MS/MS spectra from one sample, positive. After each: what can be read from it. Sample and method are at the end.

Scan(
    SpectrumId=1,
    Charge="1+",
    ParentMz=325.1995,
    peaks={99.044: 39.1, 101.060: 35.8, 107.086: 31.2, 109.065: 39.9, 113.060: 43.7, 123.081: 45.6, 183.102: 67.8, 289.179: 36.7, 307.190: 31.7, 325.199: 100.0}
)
Unassigned. Retention 2.6 min.

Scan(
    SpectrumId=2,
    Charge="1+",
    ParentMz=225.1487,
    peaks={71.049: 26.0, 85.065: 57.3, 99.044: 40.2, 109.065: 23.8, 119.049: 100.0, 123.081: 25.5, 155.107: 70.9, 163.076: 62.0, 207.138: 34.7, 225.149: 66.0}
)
Composition C13H21O3+; not identified further. (p = 1.00). Retention 2.7 min.
Peak formulas, by exact mass: 71.049: C4H7O+; 85.065: C5H9O+; 99.044: C5H7O2+; 109.065: C7H9O+; 119.049: C8H7O+; 123.081: C8H11O+; 155.107: C9H15O2+ (C4H6O lost); 163.076: C10H11O2+ (C3H10O lost); 207.138: C13H19O2+ (H2O lost); 225.149: C13H21O3+ precursor

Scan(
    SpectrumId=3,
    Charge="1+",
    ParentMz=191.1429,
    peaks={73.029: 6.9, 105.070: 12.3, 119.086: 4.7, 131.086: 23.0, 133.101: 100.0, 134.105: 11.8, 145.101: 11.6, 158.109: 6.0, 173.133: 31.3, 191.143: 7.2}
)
Composition C13H19O+; not identified further. (p = 1.00). Retention 2.7 min.
Peak formulas, by exact mass: 105.070: C8H9+ (C5H10O lost); 119.086: C9H11+ (C4H8O lost); 131.086: C10H11+ (C3H8O lost); 133.101: C10H13+ (C3H6O lost); 145.101: C11H13+ (C2H6O lost); 173.133: C13H17+ (H2O lost); 191.143: C13H19O+ precursor

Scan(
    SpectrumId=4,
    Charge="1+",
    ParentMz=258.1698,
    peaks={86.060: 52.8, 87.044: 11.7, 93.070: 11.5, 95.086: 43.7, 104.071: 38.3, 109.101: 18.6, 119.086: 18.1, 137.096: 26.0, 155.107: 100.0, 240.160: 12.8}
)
Ion C13H24NO4+, likely [M+H]+ of C13H23NO4; structure open. (p = 0.87). Retention 2.5 min.
Peak formulas, by exact mass: 86.060: C4H8NO+; 87.044: C4H7O2+; 93.070: C7H9+; 95.086: C7H11+; 104.071: C4H10NO2+; 109.101: C8H13+; 119.086: C9H11+; 137.096: C9H13O+; 155.107: C9H15O2+; 240.160: C13H22NO3+ (H2O lost)

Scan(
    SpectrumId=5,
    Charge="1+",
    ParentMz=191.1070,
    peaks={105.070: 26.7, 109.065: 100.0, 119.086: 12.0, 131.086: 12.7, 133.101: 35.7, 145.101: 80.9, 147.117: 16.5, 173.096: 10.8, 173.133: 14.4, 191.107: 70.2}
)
Composition C12H15O2+; not identified further. Possibly formed in the source. (p = 1.00). Retention 2.5 min.
Peak formulas, by exact mass: 105.070: C8H9+ (C4H6O2 lost); 109.065: C7H9O+ (C5H6O lost); 119.086: C9H11+ (C3H4O2 lost); 131.086: C10H11+ (C2H4O2 lost); 133.101: C10H13+ (C2H2O2 lost); 145.101: C11H13+ (CH2O2 lost); 147.117: C11H15+ (CO2 lost); 173.096: C12H13O+ (H2O lost); 191.107: C12H15O2+ precursor

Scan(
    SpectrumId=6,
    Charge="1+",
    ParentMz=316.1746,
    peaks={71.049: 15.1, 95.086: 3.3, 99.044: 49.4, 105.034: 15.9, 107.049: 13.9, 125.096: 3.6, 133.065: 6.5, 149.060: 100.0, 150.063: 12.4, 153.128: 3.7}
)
Ion C15H26NO6+, likely [M+NH4]+ of C15H22O6; structure open. (p = 0.98). Retention 2.6 min.
Structure candidates for C15H22O6 [M+NH4]+, most likely first: 2-[2-[2-(2-hydroxyethoxy)ethoxy]ethoxy]ethyl benzoate, O=C(OCCOCCOCCOCCO)c1ccccc1, p=35%; not listed, p=65%
Peak formulas, by exact mass: 71.049: C4H7O+; 99.044: C5H7O2+; 105.034: C7H5O+; 107.049: C7H7O+; 133.065: C9H9O+; 149.060: C9H9O2+

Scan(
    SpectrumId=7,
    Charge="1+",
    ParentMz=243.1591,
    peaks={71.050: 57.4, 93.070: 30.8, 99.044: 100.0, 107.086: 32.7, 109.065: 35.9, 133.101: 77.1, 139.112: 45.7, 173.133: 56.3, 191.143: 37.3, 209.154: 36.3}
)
Ion C13H23O4+, likely [M+H]+ of C13H22O4; structure open. (p = 0.90). Retention 2.7 min.
Peak formulas, by exact mass: 71.050: C4H7O+; 93.070: C7H9+; 99.044: C5H7O2+; 107.086: C8H11+; 109.065: C7H9O+; 133.101: C10H13+; 139.112: C9H15O+

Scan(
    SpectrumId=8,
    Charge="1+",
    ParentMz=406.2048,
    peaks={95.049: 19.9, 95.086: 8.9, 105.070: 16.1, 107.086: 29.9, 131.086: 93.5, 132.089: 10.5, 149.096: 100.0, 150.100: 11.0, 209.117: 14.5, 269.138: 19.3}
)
Ion C18H32NO9+, likely [M+NH4]+ of C18H28O9; structure open. (p = 0.94). Retention 2.8 min.
Structure candidates for C18H28O9 [M+NH4]+, most likely first: CC(=O)OCC(OC(C)=O)C1(C)CCC(C(C)(COC(C)=O)OC(C)=O)O1, p=11%; not listed, p=89%
Peak formulas, by exact mass: 95.049: C6H7O+; 95.086: C7H11+; 105.070: C8H9+; 107.086: C8H11+; 131.086: C10H11+; 149.096: C10H13O+; 209.117: C12H17O3+; 269.138: C14H21O5+

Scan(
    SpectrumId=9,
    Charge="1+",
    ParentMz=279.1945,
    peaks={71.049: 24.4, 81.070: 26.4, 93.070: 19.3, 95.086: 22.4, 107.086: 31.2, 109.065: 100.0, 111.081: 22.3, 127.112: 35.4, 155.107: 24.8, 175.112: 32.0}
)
Composition C17H27O3+; not identified further. (p = 0.99). Retention 2.7 min.
Peak formulas, by exact mass: 71.049: C4H7O+; 81.070: C6H9+; 93.070: C7H9+; 95.086: C7H11+; 107.086: C8H11+; 109.065: C7H9O+; 111.081: C7H11O+; 127.112: C8H15O+; 155.107: C9H15O2+; 175.112: C12H15O+

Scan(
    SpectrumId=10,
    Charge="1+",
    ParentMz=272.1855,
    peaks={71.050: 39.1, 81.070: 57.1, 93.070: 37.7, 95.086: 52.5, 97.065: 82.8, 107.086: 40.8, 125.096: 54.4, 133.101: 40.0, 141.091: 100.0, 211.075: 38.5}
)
Ion C14H26NO4+, likely [M+NH4]+ of C14H22O4; structure open. (p = 0.92). Retention 2.6 min.
Peak formulas, by exact mass: 71.050: C4H7O+; 81.070: C6H9+; 93.070: C7H9+; 95.086: C7H11+; 97.065: C6H9O+; 107.086: C8H11+; 125.096: C8H13O+; 133.101: C10H13+; 141.091: C8H13O2+

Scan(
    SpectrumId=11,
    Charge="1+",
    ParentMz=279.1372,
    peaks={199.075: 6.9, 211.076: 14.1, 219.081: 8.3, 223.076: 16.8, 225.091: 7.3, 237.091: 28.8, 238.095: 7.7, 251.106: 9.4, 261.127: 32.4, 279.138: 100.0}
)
Composition C19H19O2+; not identified further. (p = 1.00). Retention 2.3 min.
Structure candidates for C19H18O2 [M+H]+, most likely first: Oc1ccc2cc1-c1cc(ccc1O)CCC=CC=CC2, p=10%; not listed, p=90%
Peak formulas, by exact mass: 199.075: C13H11O2+ (C6H8 lost); 211.076: C14H11O2+ (C5H8 lost); 219.081: C16H11O+ (C3H8O lost); 223.076: C15H11O2+ (C4H8 lost); 225.091: C15H13O2+ (C4H6 lost); 237.091: C16H13O2+ (C3H6 lost); 251.106: C17H15O2+ (C2H4 lost); 261.127: C19H17O+ (H2O lost); 279.138: C19H19O2+ precursor

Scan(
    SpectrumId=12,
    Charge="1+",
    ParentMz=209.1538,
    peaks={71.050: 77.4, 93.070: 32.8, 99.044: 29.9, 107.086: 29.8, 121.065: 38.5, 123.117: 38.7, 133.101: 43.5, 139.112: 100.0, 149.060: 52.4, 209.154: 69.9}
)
Ion C13H21O2+, likely [M+H]+ of C13H20O2; structure open. (p = 0.91). Retention 2.7 min.
Peak formulas, by exact mass: 71.050: C4H7O+; 93.070: C7H9+; 99.044: C5H7O2+; 107.086: C8H11+; 121.065: C8H9O+ (C5H12O lost); 123.117: C9H15+ (C4H6O2 lost); 133.101: C10H13+ (C3H8O2 lost); 139.112: C9H15O+ (C4H6O lost); 209.154: C13H21O2+ precursor

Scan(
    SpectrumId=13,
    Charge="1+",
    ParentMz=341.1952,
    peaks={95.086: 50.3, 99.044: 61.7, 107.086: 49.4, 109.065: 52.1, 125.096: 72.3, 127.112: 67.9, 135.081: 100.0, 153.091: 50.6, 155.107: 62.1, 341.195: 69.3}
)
Composition C18H29O6+; not identified further. (p = 0.98). Retention 2.7 min.
Peak formulas, by exact mass: 95.086: C7H11+; 99.044: C5H7O2+; 107.086: C8H11+; 109.065: C7H9O+; 125.096: C8H13O+; 127.112: C8H15O+; 135.081: C9H11O+; 153.091: C9H13O2+; 155.107: C9H15O2+; 341.195: C18H29O6+ precursor

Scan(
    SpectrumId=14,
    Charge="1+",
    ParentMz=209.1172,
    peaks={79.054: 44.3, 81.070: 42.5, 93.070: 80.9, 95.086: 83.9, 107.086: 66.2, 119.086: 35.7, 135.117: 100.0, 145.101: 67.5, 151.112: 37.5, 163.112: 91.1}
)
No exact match. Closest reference: Dihydroactinidiolide, CC1(C)CCCC2(C)OC(=O)C=C12 ([M+H]+ 181.1223), shifted by +27.9949 (+CO). That gives C12H16O3 ([M+H]+). Treat the relationship as a lead only. Retention 2.7 min.
Peak formulas, by exact mass: 79.054: C6H7+; 81.070: C6H9+; 93.070: C7H9+; 95.086: C7H11+; 107.086: C8H11+; 119.086: C9H11+ (C3H6O3 lost); 135.117: C10H15+ (C2H2O3 lost); 145.101: C11H13+ (CH2O2 + H2O lost); 163.112: C11H15O+ (CH2O2 lost)

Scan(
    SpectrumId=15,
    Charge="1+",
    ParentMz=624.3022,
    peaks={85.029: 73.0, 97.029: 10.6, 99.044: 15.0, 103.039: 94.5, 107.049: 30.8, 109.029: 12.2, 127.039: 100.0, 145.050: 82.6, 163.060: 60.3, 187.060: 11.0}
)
Ion C31H46NO12+, likely [M+NH4]+ of C31H42O12; structure open. Likely class: Saccharolipids. (p = 0.97). Retention 2.7 min.
Structure candidates for C31H42O12 [M+NH4]+, most likely first: CC(O)(CC(=O)O)CC(=O)OCC1OC(OC(CCCCc2ccc(O)cc2)CCc2ccc(O)cc2)C(O)C(O)C1O (in silico), p=15%; not listed, p=85%
Peak formulas, by exact mass: 85.029: C4H5O2+; 97.029: C5H5O2+; 99.044: C5H7O2+; 103.039: C4H7O3+; 107.049: C7H7O+; 109.029: C6H5O2+; 127.039: C6H7O3+; 145.050: C6H9O4+; 163.060: C6H11O5+; 187.060: C8H11O5+

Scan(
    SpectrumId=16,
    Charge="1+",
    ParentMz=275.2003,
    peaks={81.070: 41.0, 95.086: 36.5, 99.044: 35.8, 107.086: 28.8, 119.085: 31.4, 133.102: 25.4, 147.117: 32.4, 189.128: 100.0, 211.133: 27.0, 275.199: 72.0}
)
Composition C18H27O2+; not identified further. (p = 1.00). Retention 2.7 min.
Peak formulas, by exact mass: 81.070: C6H9+; 95.086: C7H11+; 99.044: C5H7O2+; 107.086: C8H11+; 119.085: C9H11+; 133.102: C10H13+; 147.117: C11H15+; 189.128: C13H17O+ (C5H10O lost); 275.199: C18H27O2+ precursor

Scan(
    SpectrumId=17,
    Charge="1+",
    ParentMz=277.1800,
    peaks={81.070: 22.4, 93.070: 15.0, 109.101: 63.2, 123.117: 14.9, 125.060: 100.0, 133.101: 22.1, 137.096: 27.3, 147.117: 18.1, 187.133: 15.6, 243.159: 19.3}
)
Composition C17H25O3+; not identified further. (p = 1.00). Retention 2.4 min.
Peak formulas, by exact mass: 81.070: C6H9+; 93.070: C7H9+; 109.101: C8H13+; 123.117: C9H15+; 125.060: C7H9O2+; 133.101: C10H13+; 137.096: C9H13O+; 147.117: C11H15+; 187.133: C10H19O3+ (C7H6 lost)

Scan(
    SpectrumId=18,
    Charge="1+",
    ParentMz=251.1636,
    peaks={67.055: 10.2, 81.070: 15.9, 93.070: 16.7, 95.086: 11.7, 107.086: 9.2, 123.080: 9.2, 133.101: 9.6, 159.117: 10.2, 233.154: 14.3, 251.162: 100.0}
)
No confident match or formula. Retention 2.8 min.

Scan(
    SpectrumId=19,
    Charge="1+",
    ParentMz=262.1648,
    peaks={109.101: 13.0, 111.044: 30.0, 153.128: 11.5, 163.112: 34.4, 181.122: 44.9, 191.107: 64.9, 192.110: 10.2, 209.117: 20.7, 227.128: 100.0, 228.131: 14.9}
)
Ion C12H24NO5+, likely [M+NH4]+ of C12H20O5; structure open. (p = 0.99). Retention 2.4 min.
Structure candidates for C12H20O5 [M+NH4]+, most likely first: 4-Oxododecanedioic acid, O=C(O)CCCCCCCC(=O)CCC(=O)O, p=30%; 6-Oxododecanedioic acid, O=C(O)CCCCCC(=O)CCCCC(=O)O, p=4%; not listed, p=66%
Peak formulas, by exact mass: 109.101: C8H13+; 111.044: C6H7O2+; 153.128: C10H17O+; 163.112: C11H15O+ (CH9NO4 lost); 181.122: C11H17O2+ (CH7NO3 lost); 191.107: C12H15O2+ (H9NO3 lost); 209.117: C12H17O3+ (2 H2O + NH3 lost); 227.128: C12H19O4+ (H2O + NH3 lost)

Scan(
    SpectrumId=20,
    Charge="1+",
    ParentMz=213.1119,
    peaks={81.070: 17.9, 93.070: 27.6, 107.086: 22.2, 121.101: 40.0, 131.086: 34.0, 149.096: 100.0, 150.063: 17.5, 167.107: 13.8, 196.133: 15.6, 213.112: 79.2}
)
Composition C11H17O4+; not identified further. Possibly formed in the source. (p = 1.00). Retention 2.4 min.
Peak formulas, by exact mass: 81.070: C6H9+; 93.070: C7H9+; 107.086: C8H11+; 121.101: C9H13+ (C2H4O4 lost); 131.086: C10H11+ (CH6O4 lost); 149.096: C10H13O+ (CH2O2 + H2O lost); 167.107: C10H15O2+ (CH2O2 lost); 213.112: C11H17O4+ precursor

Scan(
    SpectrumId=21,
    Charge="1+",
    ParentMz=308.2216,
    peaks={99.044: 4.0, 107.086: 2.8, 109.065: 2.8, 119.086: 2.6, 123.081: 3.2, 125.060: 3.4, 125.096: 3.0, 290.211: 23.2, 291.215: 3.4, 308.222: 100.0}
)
Composition C18H30NO3+; not identified further. (p = 1.00). Retention 2.6 min.
Peak formulas, by exact mass: 99.044: C5H7O2+; 107.086: C8H11+; 109.065: C7H9O+; 119.086: C9H11+; 123.081: C8H11O+; 125.060: C7H9O2+; 125.096: C8H13O+; 290.211: C18H28NO2+ (H2O lost); 308.222: C18H30NO3+ precursor

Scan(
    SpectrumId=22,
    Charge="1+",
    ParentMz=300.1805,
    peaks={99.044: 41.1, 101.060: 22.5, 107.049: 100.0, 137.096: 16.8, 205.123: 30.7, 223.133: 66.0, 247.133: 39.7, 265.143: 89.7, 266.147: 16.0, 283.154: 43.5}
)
Ion C15H26NO5+, likely [M+NH4]+ of C15H22O5; structure open. (p = 0.97). Retention 2.5 min.
Structure candidates for C15H22O5 [M+NH4]+, most likely first: artemisinin, CC1CCC2C(C)C(=O)OC3OC4(C)CCC1C32OO4, p=8%; Pleurospiroketal A, C=C1C2CCC(C)(O)C(O)C2OC12OC(C)(C)CC2=O, p=4%; 4,4-bis(2-oxopropyl)nonane-2,5,8-trione, CC(=O)CCC(=O)C(CC(C)=O)(CC(C)=O)CC(C)=O, p=4%; C=C1C(=O)OC(CC(C)=O)C1CC(=O)C(C)CCCO, p=3%; not listed, p=81%
Peak formulas, by exact mass: 99.044: C5H7O2+; 101.060: C5H9O2+; 107.049: C7H7O+; 137.096: C9H13O+; 205.123: C13H17O2+ (C2H9NO3 lost); 223.133: C13H19O3+ (C2H7NO2 lost); 247.133: C15H19O3+ (2 H2O + NH3 lost); 265.143: C15H21O4+ (H2O + NH3 lost); 283.154: C15H23O5+ (NH3 lost)

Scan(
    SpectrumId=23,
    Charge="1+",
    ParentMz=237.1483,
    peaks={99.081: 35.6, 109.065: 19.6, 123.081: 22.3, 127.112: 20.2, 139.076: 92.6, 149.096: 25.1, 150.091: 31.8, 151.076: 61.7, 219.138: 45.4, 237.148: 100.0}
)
Composition C14H21O3+; not identified further. (p = 1.00). Retention 2.5 min.
Peak formulas, by exact mass: 99.081: C6H11O+; 109.065: C7H9O+; 123.081: C8H11O+; 127.112: C8H15O+; 139.076: C8H11O2+ (C6H10O lost); 149.096: C10H13O+ (C4H8O2 lost); 151.076: C9H11O2+ (C5H10O lost); 219.138: C14H19O2+ (H2O lost); 237.148: C14H21O3+ precursor

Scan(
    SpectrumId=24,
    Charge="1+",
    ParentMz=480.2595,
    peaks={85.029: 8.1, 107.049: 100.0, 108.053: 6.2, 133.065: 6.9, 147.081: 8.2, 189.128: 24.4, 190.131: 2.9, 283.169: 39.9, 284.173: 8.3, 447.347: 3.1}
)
2-[1,7-bis(4-hydroxyphenyl)heptan-3-yloxy]-6-(hydroxymethyl)oxane-3,4,5-triol, C25H34O8, [M+NH4]+, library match (level 2). SMILES OCC1OC(OC(CCCCc2ccc(O)cc2)CCc2ccc(O)cc2)C(O)C(O)C1O No standard was run, so an isomer is possible. Retention 2.6 min.
Peak formulas, by exact mass: 85.029: C4H5O2+; 107.049: C7H7O+; 133.065: C9H9O+; 147.081: C10H11O+; 189.128: C13H17O+; 283.169: C19H23O2+

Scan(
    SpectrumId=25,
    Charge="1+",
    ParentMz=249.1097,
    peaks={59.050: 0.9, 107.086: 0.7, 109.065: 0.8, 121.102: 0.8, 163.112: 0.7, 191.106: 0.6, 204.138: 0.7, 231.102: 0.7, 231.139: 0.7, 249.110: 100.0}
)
Ion C12H18NaO4+, likely [M+Na]+ of C12H18O4; structure open. (p = 0.90). Retention 2.6 min.
Peak formulas, by exact mass: 59.050: C3H7O+; 107.086: C8H11+; 109.065: C7H9O+; 121.102: C9H13+; 163.112: C11H15O+ (CH3NaO3 lost); 191.106: C12H15O2+ (H3NaO2 lost); 249.110: C12H18NaO4+ precursor

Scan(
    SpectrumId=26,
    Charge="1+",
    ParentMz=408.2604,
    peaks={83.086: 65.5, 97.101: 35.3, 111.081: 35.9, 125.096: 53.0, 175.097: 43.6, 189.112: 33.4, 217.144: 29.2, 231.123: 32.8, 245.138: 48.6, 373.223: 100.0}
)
Ion C19H38NO8+, likely [M+NH4]+ of C19H34O8; structure open. (p = 0.99). Retention 2.8 min.
Peak formulas, by exact mass: 83.086: C6H11+; 97.101: C7H13+; 111.081: C7H11O+; 125.096: C8H13O+; 175.097: C8H15O4+; 189.112: C9H17O4+; 217.144: C11H21O4+; 231.123: C11H19O5+; 245.138: C12H21O5+; 373.223: C19H33O7+ (H2O + NH3 lost)

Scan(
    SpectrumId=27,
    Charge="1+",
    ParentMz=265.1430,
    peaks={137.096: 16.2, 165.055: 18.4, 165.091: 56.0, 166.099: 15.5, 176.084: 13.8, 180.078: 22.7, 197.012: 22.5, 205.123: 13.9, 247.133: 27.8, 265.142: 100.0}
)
No annotation. Retention 2.5 min.

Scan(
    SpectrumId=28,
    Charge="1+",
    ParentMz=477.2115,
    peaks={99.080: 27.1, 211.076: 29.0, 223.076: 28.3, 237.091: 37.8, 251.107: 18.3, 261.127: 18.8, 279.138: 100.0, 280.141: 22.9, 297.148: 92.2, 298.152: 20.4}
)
Ion C25H33O9+, likely [M+H]+ of C25H32O9; structure open. (p = 0.97). Retention 2.4 min.
Peak formulas, by exact mass: 99.080: C6H11O+; 211.076: C14H11O2+; 223.076: C15H11O2+; 237.091: C16H13O2+; 251.107: C17H15O2+; 261.127: C19H17O+; 279.138: C19H19O2+; 297.148: C19H21O3+

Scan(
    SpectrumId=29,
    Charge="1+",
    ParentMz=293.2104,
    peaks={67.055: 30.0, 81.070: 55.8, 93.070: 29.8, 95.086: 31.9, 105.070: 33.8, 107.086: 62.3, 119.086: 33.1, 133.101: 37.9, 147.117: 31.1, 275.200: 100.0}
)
Composition C18H29O3+; not identified further. Likely class: Fatty Acyls. (p = 1.00). Retention 2.8 min.
Peak formulas, by exact mass: 67.055: C5H7+; 81.070: C6H9+; 93.070: C7H9+; 95.086: C7H11+; 105.070: C8H9+; 107.086: C8H11+; 119.086: C9H11+; 133.101: C10H13+; 147.117: C11H15+; 275.200: C18H27O2+ (H2O lost)

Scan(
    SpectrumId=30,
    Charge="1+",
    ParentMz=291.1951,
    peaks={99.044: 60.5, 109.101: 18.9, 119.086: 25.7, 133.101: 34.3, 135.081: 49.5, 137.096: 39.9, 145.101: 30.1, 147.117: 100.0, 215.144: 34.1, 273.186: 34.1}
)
Composition C18H27O3+; not identified further. (p = 1.00). Retention 2.6 min.
Peak formulas, by exact mass: 99.044: C5H7O2+; 109.101: C8H13+; 119.086: C9H11+; 133.101: C10H13+; 135.081: C9H11O+; 137.096: C9H13O+; 145.101: C11H13+; 147.117: C11H15+; 215.144: C15H19O+ (C3H8O2 lost); 273.186: C18H25O2+ (H2O lost)

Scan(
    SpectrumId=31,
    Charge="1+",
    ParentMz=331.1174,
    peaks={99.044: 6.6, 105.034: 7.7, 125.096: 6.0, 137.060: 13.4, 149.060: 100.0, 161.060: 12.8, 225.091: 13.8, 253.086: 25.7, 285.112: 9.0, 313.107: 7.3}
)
Ion C18H19O6+, likely [M+H]+ of C18H18O6; structure open. (p = 0.91). Retention 2.5 min.
Structure candidates for C18H18O6 [M+H]+, most likely first: Ficusal, COc1cc(C2Oc3c(OC)cc(C=O)cc3C2CO)ccc1O, p=7%; 3,4-bis(4-hydroxy-3-methoxyphenyl)oxolan-2-one, COc1cc(C2COC(=O)C2c2ccc(O)c(OC)c2)ccc1O, p=5%; not listed, p=88%
Peak formulas, by exact mass: 99.044: C5H7O2+; 105.034: C7H5O+; 125.096: C8H13O+; 137.060: C8H9O2+; 149.060: C9H9O2+; 161.060: C10H9O2+; 225.091: C15H13O2+; 253.086: C16H13O3+ (C2H6O3 lost); 285.112: C17H17O4+ (CH2O2 lost); 313.107: C18H17O5+ (H2O lost)

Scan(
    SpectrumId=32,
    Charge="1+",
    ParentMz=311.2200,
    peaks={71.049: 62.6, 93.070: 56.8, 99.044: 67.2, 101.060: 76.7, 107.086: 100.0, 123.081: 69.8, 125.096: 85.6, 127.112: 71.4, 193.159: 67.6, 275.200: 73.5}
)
Composition C18H31O4+; not identified further. (p = 1.00). Retention 2.6 min.
Peak formulas, by exact mass: 71.049: C4H7O+; 93.070: C7H9+; 99.044: C5H7O2+; 101.060: C5H9O2+; 107.086: C8H11+; 123.081: C8H11O+; 125.096: C8H13O+; 127.112: C8H15O+; 193.159: C13H21O+; 275.200: C18H27O2+ (2 H2O lost)

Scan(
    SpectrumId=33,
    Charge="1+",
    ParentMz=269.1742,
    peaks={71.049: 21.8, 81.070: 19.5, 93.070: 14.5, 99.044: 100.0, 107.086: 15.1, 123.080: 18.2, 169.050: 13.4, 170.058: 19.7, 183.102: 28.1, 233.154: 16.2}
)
Composition C15H25O4+; not identified further. (p = 0.98). Retention 2.6 min.
Peak formulas, by exact mass: 71.049: C4H7O+; 81.070: C6H9+; 93.070: C7H9+; 99.044: C5H7O2+; 107.086: C8H11+; 123.080: C8H11O+; 169.050: C8H9O4+; 170.058: C8H10O4+•; 183.102: C10H15O3+ (C5H10O lost); 233.154: C15H21O2+ (2 H2O lost)

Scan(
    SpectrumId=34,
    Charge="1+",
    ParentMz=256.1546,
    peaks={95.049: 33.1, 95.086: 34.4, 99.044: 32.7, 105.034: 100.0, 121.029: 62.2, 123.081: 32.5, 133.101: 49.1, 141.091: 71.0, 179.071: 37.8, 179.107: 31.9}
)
Composition C13H22NO4+; not identified further. (p = 0.93). Retention 2.4 min.
Peak formulas, by exact mass: 95.049: C6H7O+; 95.086: C7H11+; 99.044: C5H7O2+; 105.034: C7H5O+; 121.029: C7H5O2+; 123.081: C8H11O+; 133.101: C10H13+; 141.091: C8H13O2+; 179.071: C10H11O3+ (C3H11NO lost); 179.107: C11H15O2+ (C2H7NO2 lost)

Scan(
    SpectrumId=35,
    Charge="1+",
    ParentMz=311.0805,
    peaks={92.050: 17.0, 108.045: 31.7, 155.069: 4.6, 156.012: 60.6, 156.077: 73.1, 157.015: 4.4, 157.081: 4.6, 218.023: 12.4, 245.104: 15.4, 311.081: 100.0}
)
Putatively Sulfadimethoxine (C12H14N4O4S, [M+H]+): c1cc(N)ccc1S(=O)(=O)Nc1cc(OC)nc(OC)n1 Ambiguous: Sulfadoxine (COc1ncnc(NS(=O)(=O)c2ccc(N)cc2)c1OC) fits too. Compound class: Benzene and substituted derivatives. Retention 2.5 min.
Peak formulas, by exact mass: 92.050: C6H6N+; 108.045: C6H6NO+; 156.012: C6H6NO2S+; 156.077: C6H10N3O2+; 218.023: C6H8N3O4S+ (C6H7N lost); 245.104: C12H13N4O2+ (H2O2S lost); 311.081: C12H15N4O4S+ precursor

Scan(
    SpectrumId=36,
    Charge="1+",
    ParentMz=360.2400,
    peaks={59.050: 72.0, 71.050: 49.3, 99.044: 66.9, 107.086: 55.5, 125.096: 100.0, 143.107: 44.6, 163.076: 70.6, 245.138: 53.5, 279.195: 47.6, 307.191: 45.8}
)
Ion C18H34NO6+, likely [M+NH4]+ of C18H30O6; structure open. (p = 0.96). Retention 2.6 min.
Peak formulas, by exact mass: 59.050: C3H7O+; 71.050: C4H7O+; 99.044: C5H7O2+; 107.086: C8H11+; 125.096: C8H13O+; 143.107: C8H15O2+; 163.076: C10H11O2+; 245.138: C12H21O5+; 279.195: C17H27O3+ (CH7NO3 lost); 307.191: C18H27O4+ (2 H2O + NH3 lost)

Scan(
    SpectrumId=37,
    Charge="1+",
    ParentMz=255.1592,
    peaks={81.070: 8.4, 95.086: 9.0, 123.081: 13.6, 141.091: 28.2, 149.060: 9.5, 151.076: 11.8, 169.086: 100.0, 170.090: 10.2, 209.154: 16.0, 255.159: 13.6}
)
Composition C14H23O4+; not identified further. (p = 1.00). Retention 2.5 min.
Peak formulas, by exact mass: 81.070: C6H9+; 95.086: C7H11+; 123.081: C8H11O+; 141.091: C8H13O2+; 151.076: C9H11O2+; 169.086: C9H13O3+ (C5H10O lost); 209.154: C13H21O2+ (CH2O2 lost); 255.159: C14H23O4+ precursor

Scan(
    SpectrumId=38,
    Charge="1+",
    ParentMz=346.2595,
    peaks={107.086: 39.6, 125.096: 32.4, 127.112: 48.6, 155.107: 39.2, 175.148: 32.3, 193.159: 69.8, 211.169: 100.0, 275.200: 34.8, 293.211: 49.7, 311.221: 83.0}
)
Ion C18H36NO5+, likely [M+NH4]+ of C18H32O5; structure open. (p = 0.92). Retention 2.7 min.
Peak formulas, by exact mass: 107.086: C8H11+; 125.096: C8H13O+; 127.112: C8H15O+; 155.107: C9H15O2+; 175.148: C13H19+; 211.169: C13H23O2+; 275.200: C18H27O2+ (H9NO3 lost); 293.211: C18H29O3+ (2 H2O + NH3 lost); 311.221: C18H31O4+ (H2O + NH3 lost)

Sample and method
Organism or sample type: Homo sapiens
MS platform: Q Exactive
Sample metadata: time: day 3; material: oral cavity swab; method: C18 reverse phase, positive ESI, Q Exactive; extract: ethanol-water (9:1)
